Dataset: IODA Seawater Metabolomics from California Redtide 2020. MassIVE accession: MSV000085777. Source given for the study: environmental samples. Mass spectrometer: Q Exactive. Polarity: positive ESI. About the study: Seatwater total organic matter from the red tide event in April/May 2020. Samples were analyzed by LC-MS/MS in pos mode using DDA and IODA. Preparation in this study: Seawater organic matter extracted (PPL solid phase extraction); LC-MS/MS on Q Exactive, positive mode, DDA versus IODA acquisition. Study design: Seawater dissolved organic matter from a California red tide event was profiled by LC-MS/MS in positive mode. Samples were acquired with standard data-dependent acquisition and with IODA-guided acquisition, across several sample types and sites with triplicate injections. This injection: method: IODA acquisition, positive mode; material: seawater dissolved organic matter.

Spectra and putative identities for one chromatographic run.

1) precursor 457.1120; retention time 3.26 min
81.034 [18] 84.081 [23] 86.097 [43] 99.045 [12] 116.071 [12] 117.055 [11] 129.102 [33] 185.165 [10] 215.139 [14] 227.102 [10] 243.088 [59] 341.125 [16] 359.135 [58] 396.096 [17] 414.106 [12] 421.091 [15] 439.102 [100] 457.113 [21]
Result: C17H21N4O9P, [M+H]+: flavin mononucleotide or an isomer (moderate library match). Cc1cc2nc3c(=O)[nH]c(=O)nc-3n(CC(O)C(O)C(O)COP(=O)(O)O)c2cc1C. Compound class: Nucleosides, nucleotides, and analogues / Flavin nucleotides.
Assigned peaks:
m/z 81.034 C5H5O+
m/z 84.081 C5H10N+
m/z 99.045 C5H7O2+
m/z 116.071 C5H10NO2+
m/z 117.055 C5H9O3+
m/z 359.135 C17H19N4O5+
m/z 396.096 C16H19N3O7P+
m/z 414.106 C16H21N3O8P+
m/z 421.091 C17H18N4O7P+
m/z 439.102 C17H20N4O8P+
m/z 457.113 precursor

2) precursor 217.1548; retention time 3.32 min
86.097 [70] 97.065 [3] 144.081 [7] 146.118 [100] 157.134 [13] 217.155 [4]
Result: Ion C10H21N2O3+, likely [M+H]+ of C10H20N2O3; structure open. Class: Carboxylic acids and derivatives.
Assigned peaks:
m/z 86.097 C5H12N+
m/z 146.118 C7H16NO2+
m/z 157.134 C8H17N2O+
m/z 217.155 precursor

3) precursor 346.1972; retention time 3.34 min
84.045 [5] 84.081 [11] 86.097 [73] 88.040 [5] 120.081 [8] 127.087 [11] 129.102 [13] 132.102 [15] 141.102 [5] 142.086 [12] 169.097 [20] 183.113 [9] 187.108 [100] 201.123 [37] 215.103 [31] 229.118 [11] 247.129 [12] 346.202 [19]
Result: Ion C15H28N3O6+, likely [M+H]+ of C15H27N3O6; structure open. Class: Polypeptides.
Assigned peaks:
m/z 84.045 C4H6NO+
m/z 84.081 C5H10N+
m/z 86.097 C5H12N+
m/z 88.040 C3H6NO2+
m/z 120.081 C8H10N+
m/z 127.087 C6H11N2O+
m/z 129.102 C6H13N2O+
m/z 132.102 C6H14NO2+
m/z 141.102 C7H13N2O+
m/z 142.086 C7H12NO2+
m/z 169.097 C8H13N2O2+
m/z 183.113 C9H15N2O2+
m/z 187.108 C8H15N2O3+
m/z 201.123 C9H17N2O3+
m/z 215.103 C9H15N2O4+
m/z 229.118 C10H17N2O4+
m/z 247.129 C10H19N2O5+
Possible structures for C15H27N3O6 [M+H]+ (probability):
Val-Asp-Ile, CCC(C)C(NC(=O)C(CC(=O)O)NC(=O)C(N)C(C)C)C(=O)O 0.06
Asp-Val-Ile, CCC(C)C(NC(=O)C(NC(=O)C(N)CC(=O)O)C(C)C)C(=O)O 0.04
Leu-Asp-Val, CC(C)CC(N)C(=O)NC(CC(=O)O)C(=O)NC(C(=O)O)C(C)C 0.04
Val-Asp-Leu, CC(C)CC(NC(=O)C(CC(=O)O)NC(=O)C(N)C(C)C)C(=O)O 0.03
Asp-Val-Leu, CC(C)CC(NC(=O)C(NC(=O)C(N)CC(=O)O)C(C)C)C(=O)O 0.03
not listed 0.80

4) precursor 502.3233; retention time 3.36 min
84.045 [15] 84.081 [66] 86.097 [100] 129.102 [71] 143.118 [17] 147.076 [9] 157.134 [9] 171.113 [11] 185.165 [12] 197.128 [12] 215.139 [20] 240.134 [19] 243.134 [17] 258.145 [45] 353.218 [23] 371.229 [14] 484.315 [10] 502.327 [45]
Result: Ion C23H44N5O7+, likely [M+H]+ of C23H43N5O7; structure open.
Assigned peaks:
m/z 84.045 C4H6NO+
m/z 84.081 C5H10N+
m/z 86.097 C5H12N+
m/z 129.102 C6H13N2O+
m/z 143.118 C7H15N2O+
m/z 157.134 C8H17N2O+
m/z 171.113 C8H15N2O2+
m/z 185.165 C10H21N2O+
m/z 197.128 C10H17N2O2+
m/z 215.139 C10H19N2O3+
m/z 240.134 C11H18N3O3+
m/z 243.134 C11H19N2O4+
m/z 258.145 C11H20N3O4+
m/z 353.218 C17H29N4O4+
m/z 371.229 C17H31N4O5+
m/z 484.315 C23H42N5O6+
m/z 502.327 precursor

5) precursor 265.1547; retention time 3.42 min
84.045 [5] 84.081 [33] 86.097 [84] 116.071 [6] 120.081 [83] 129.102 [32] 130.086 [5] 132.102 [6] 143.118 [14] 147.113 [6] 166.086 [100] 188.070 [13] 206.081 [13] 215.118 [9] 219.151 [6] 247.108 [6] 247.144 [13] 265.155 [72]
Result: Ion C14H21N2O3+, likely [M+H]+ of C14H20N2O3; structure open. Class: Carboxylic acids and derivatives.
Assigned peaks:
m/z 84.045 C4H6NO+
m/z 84.081 C5H10N+
m/z 86.097 C5H12N+
m/z 116.071 C5H10NO2+
m/z 120.081 C8H10N+
m/z 129.102 C6H13N2O+
m/z 130.086 C6H12NO2+
m/z 132.102 C6H14NO2+
m/z 143.118 C7H15N2O+
m/z 147.113 C6H15N2O2+
m/z 166.086 C9H12NO2+
m/z 188.070 C11H10NO2+
m/z 206.081 C11H12NO3+
m/z 215.118 C13H15N2O+
m/z 247.144 C14H19N2O2+
m/z 265.155 precursor
Possible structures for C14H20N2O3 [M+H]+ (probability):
Valylphenylalanine, CC(C)C(N)C(=O)NC(Cc1ccccc1)C(=O)O 0.30
not listed 0.70

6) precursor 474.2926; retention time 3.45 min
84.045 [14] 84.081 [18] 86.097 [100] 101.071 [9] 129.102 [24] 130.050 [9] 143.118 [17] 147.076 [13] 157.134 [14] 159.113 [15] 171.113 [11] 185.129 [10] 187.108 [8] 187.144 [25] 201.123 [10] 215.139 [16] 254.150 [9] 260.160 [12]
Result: Ion C21H40N5O7+, likely [M+H]+ of C21H39N5O7; structure open.
Assigned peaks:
m/z 84.045 C4H6NO+
m/z 84.081 C5H10N+
m/z 86.097 C5H12N+
m/z 101.071 C4H9N2O+
m/z 129.102 C6H13N2O+
m/z 130.050 C5H8NO3+
m/z 143.118 C7H15N2O+
m/z 157.134 C8H17N2O+
m/z 159.113 C7H15N2O2+
m/z 171.113 C8H15N2O2+
m/z 185.129 C9H17N2O2+
m/z 187.108 C8H15N2O3+
m/z 187.144 C9H19N2O2+
m/z 201.123 C9H17N2O3+
m/z 215.139 C10H19N2O3+
m/z 254.150 C12H20N3O3+
m/z 260.160 C11H22N3O4+

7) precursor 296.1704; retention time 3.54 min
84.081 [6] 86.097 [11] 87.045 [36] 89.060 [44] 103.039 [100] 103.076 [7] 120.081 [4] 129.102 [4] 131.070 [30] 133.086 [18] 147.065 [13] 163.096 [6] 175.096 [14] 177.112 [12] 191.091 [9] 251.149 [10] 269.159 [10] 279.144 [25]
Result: The ion is C12H26NO7+.
Assigned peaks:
m/z 87.045 C4H7O2+
m/z 89.060 C4H9O2+
m/z 103.039 C4H7O3+
m/z 103.076 C5H11O2+
m/z 131.070 C6H11O3+
m/z 163.096 C7H15O4+
m/z 175.096 C8H15O4+
m/z 177.112 C8H17O4+
m/z 191.091 C8H15O5+
m/z 251.149 C11H23O6+
m/z 269.159 C11H25O7+
m/z 279.144 C12H23O7+

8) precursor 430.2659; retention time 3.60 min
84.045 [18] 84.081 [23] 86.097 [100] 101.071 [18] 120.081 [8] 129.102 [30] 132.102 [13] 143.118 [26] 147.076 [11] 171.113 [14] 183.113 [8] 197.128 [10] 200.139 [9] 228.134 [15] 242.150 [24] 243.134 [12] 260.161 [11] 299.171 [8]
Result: Ion C19H36N5O6+, likely [M+H]+ of C19H35N5O6; structure open.
Assigned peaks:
m/z 84.045 C4H6NO+
m/z 84.081 C5H10N+
m/z 86.097 C5H12N+
m/z 101.071 C4H9N2O+
m/z 120.081 C8H10N+
m/z 129.102 C6H13N2O+
m/z 132.102 C6H14NO2+
m/z 143.118 C7H15N2O+
m/z 171.113 C8H15N2O2+
m/z 183.113 C9H15N2O2+
m/z 197.128 C10H17N2O2+
m/z 200.139 C9H18N3O2+
m/z 228.134 C10H18N3O3+
m/z 242.150 C11H20N3O3+
m/z 243.134 C11H19N2O4+
m/z 260.161 C11H22N3O4+
m/z 299.171 C13H23N4O4+
